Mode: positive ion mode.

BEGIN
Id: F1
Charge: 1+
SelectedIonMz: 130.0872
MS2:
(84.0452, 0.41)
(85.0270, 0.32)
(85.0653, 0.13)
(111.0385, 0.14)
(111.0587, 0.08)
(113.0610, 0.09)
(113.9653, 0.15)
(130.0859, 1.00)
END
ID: The ion is C6H12NO2+. Confidence 0.99. tR 0.9 min.
Peak assignments: m/z 84.0452 C4H6NO+ loss of C2H6O; m/z 85.0270 C4H5O2+ loss of C2H7N; m/z 85.0653 C5H9O+ loss of CH3NO; m/z 113.0610 C6H9O2+ loss of NH3; m/z 130.0859 C6H12NO2+ precursor
Ranked candidates for C6H11NO2 [M+H]+: ethyl (E)-4-aminobut-2-enoate, CCOC(=O)C=CCN 0.04; ethyl (Z)-3-aminobut-2-enoate, CCOC(=O)C=C(C)N 0.03; ethyl 2-(aminomethyl)prop-2-enoate, C=C(CN)C(=O)OCC 0.03; none of these 0.90

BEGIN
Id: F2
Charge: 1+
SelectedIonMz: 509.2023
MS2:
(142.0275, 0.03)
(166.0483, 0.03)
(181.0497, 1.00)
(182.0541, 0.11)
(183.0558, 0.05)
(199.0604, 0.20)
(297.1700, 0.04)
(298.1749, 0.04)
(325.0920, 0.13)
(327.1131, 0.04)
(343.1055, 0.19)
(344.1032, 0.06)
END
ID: Ion C25H33O11+, likely [M+H]+ of C25H32O11; structure open. Likely class: Tannins. Confidence 0.93. tR 3.3 min.
Peak assignments: m/z 181.0497 C9H9O4+; m/z 199.0604 C9H11O5+; m/z 297.1700 C16H25O5+; m/z 325.0920 C15H17O8+; m/z 343.1055 C15H19O9+

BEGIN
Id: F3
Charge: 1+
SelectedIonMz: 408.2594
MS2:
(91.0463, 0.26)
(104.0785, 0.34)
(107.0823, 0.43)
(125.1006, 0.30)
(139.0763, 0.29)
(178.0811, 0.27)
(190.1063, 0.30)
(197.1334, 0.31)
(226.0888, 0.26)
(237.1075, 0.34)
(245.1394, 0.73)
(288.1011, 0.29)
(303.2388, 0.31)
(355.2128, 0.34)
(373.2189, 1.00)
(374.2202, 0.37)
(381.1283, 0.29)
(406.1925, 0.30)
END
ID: The ion is C19H38NO8+. This ion alone may not settle the call. Confidence 0.94. tR 3.9 min.
Peak assignments: m/z 139.0763 C8H11O2+; m/z 190.1063 C8H16NO4+; m/z 197.1334 C15H17+; m/z 245.1394 C12H21O5+; m/z 355.2128 C19H31O6+ loss of 2 H2O + NH3; m/z 373.2189 C19H33O7+ loss of H2O + NH3

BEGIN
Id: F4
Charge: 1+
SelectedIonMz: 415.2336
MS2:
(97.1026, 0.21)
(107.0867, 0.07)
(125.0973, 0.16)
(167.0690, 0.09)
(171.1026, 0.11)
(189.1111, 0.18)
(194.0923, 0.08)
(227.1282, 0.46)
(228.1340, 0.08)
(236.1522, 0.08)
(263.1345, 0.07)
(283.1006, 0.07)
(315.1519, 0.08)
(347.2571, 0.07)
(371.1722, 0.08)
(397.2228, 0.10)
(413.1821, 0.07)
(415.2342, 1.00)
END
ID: The ion is C21H35O8+. Possibly formed in the source. Confidence 0.96. tR 4.3 min.
Peak assignments: m/z 97.1026 C7H13+; m/z 107.0867 C8H11+; m/z 125.0973 C8H13O+; m/z 167.0690 C9H11O3+; m/z 171.1026 C9H15O3+; m/z 189.1111 C9H17O4+; m/z 227.1282 C12H19O4+; m/z 371.1722 C18H27O8+ loss of C3H8; m/z 397.2228 C21H33O7+ loss of H2O; m/z 415.2342 C21H35O8+ precursor

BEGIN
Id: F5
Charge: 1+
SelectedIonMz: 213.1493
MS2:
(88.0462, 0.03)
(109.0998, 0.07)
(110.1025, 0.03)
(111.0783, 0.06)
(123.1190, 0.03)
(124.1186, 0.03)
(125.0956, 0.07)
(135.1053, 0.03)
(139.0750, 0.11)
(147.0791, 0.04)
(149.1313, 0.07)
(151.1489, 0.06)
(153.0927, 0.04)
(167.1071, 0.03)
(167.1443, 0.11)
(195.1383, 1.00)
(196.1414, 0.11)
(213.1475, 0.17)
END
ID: Ion C12H21O3+, likely [M+H]+ of C12H20O3; structure open. Confidence 0.81. tR 4.9 min.
Peak assignments: m/z 109.0998 C8H13+; m/z 125.0956 C8H13O+ loss of C4H8O2; m/z 139.0750 C8H11O2+ loss of C4H10O; m/z 147.0791 C10H11O+ loss of C2H10O2; m/z 149.1313 C11H17+ loss of CH2O2 + H2O; m/z 151.1489 C11H19+ loss of CH2O3; m/z 153.0927 C9H13O2+ loss of C3H8O; m/z 167.1443 C11H19O+ loss of CH2O2; m/z 195.1383 C12H19O2+ loss of H2O; m/z 213.1475 C12H21O3+ precursor

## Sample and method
MS platform: maXis
Method: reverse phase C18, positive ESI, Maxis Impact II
Run type: blank
Dataset: Lululemon clothes study
Accession: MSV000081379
